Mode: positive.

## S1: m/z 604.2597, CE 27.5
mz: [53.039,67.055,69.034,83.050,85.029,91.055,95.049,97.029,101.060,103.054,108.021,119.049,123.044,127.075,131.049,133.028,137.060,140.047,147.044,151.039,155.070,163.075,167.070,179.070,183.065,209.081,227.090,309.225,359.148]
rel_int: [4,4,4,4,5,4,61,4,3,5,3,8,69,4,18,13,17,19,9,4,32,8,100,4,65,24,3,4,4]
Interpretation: Ion C27H42NO14+, likely [M+NH4]+ of C27H38O14; structure open. Confidence 0.99.
Peak formulas, by exact mass: 209.081 C11H13O4+; 183.065 C9H11O4+; 179.070 C10H11O3+; 167.070 C9H11O3+; 163.075 C10H11O2+; 155.070 C8H11O3+; 151.039 C8H7O3+; 147.044 C9H7O2+; 140.047 C7H8O3+•; 137.060 C8H9O2+; 133.028 C8H5O2+; 131.049 C9H7O+; 123.044 C7H7O2+; 119.049 C8H7O+; 103.054 C8H7+; 97.029 C5H5O2+; 95.049 C6H7O+; 85.029 C4H5O2+; 83.050 C5H7O+

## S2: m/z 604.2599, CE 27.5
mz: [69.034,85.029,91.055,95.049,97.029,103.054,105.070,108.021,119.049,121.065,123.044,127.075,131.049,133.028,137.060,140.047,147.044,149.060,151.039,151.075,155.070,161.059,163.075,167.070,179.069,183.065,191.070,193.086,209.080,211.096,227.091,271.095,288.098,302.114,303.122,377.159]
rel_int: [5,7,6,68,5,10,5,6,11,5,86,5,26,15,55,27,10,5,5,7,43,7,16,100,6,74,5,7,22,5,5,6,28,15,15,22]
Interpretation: Ion C27H42NO14+, likely [M+NH4]+ of C27H38O14; structure open. Confidence 0.97.
Peak formulas, by exact mass: 377.159 C20H25O7+; 303.122 C17H19O5+; 302.114 C17H18O5+•; 288.098 C16H16O5+•; 227.091 C11H15O5+; 211.096 C11H15O4+; 209.080 C11H13O4+; 193.086 C11H13O3+; 191.070 C11H11O3+; 183.065 C9H11O4+; 179.069 C10H11O3+; 167.070 C9H11O3+; 163.075 C10H11O2+; 161.059 C10H9O2+; 155.070 C8H11O3+; 151.075 C9H11O2+; 151.039 C8H7O3+; 149.060 C9H9O2+; 147.044 C9H7O2+; 140.047 C7H8O3+•; 137.060 C8H9O2+; 133.028 C8H5O2+; 131.049 C9H7O+; 127.075 C7H11O2+; 123.044 C7H7O2+; 121.065 C8H9O+; 119.049 C8H7O+; 105.070 C8H9+; 103.054 C8H7+; 97.029 C5H5O2+; 95.049 C6H7O+; 91.055 C7H7+; 85.029 C4H5O2+; 69.034 C4H5O+

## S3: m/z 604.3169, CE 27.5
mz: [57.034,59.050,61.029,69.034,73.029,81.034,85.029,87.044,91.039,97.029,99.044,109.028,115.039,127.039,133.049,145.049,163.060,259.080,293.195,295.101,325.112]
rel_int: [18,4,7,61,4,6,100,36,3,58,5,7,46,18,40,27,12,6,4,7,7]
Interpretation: Ion C25H50NO15+, likely [M+NH4]+ of C25H46O15; structure open. Confidence 0.96.
Peak formulas, by exact mass: 163.060 C6H11O5+; 145.049 C6H9O4+; 133.049 C5H9O4+; 127.039 C6H7O3+; 115.039 C5H7O3+; 109.028 C6H5O2+; 99.044 C5H7O2+; 97.029 C5H5O2+; 87.044 C4H7O2+; 85.029 C4H5O2+; 81.034 C5H5O+; 69.034 C4H5O+; 61.029 C2H5O2+; 57.034 C3H5O+

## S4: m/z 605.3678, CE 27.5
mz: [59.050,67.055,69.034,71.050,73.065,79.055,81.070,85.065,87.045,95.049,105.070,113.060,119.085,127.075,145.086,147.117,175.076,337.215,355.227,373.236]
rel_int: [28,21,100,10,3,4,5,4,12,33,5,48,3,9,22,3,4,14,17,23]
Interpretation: Ion C34H53O9+, likely [M+H]+ of C34H52O9; structure open. Likely class: Steroids and steroid derivatives. Confidence 0.92.
Chance of each structure for C34H52O9 [M+H]+: 0.07 CCCC(=O)OC1CC2(O)C3CCC4CC(OC5CC(OC)C(O)C(C)O5)CCC4(C)C3CCC2(C)C1C1=CC(=O)OC1 (in silico); 0.04 COC1CC(OC2CCC3(C)C(CCC4C3CCC3(C)C(C5=CC(=O)OC5)C(OC(=O)C(C)C)CC43O)C2)OC(C)C1O (in silico); 0.89 not listed
Peak formulas, by exact mass: 355.227 C23H31O3+; 337.215 C23H29O2+; 145.086 C7H13O3+; 127.075 C7H11O2+; 113.060 C6H9O2+; 105.070 C8H9+; 95.049 C6H7O+; 87.045 C4H7O2+; 85.065 C5H9O+; 81.070 C6H9+; 79.055 C6H7+; 71.050 C4H7O+; 69.034 C4H5O+; 67.055 C5H7+; 59.050 C3H7O+

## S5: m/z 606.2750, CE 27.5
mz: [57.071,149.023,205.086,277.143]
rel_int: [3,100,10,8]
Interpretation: Ion C27H44NO14+, likely [M+NH4]+ of C27H40O14; structure open. Confidence 0.99.
Peak formulas, by exact mass: 277.143 C16H21O4+; 205.086 C12H13O3+; 149.023 C8H5O3+

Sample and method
Source given for the study: Crataegus pinnatifida
Instrument: Q Exactive
Title: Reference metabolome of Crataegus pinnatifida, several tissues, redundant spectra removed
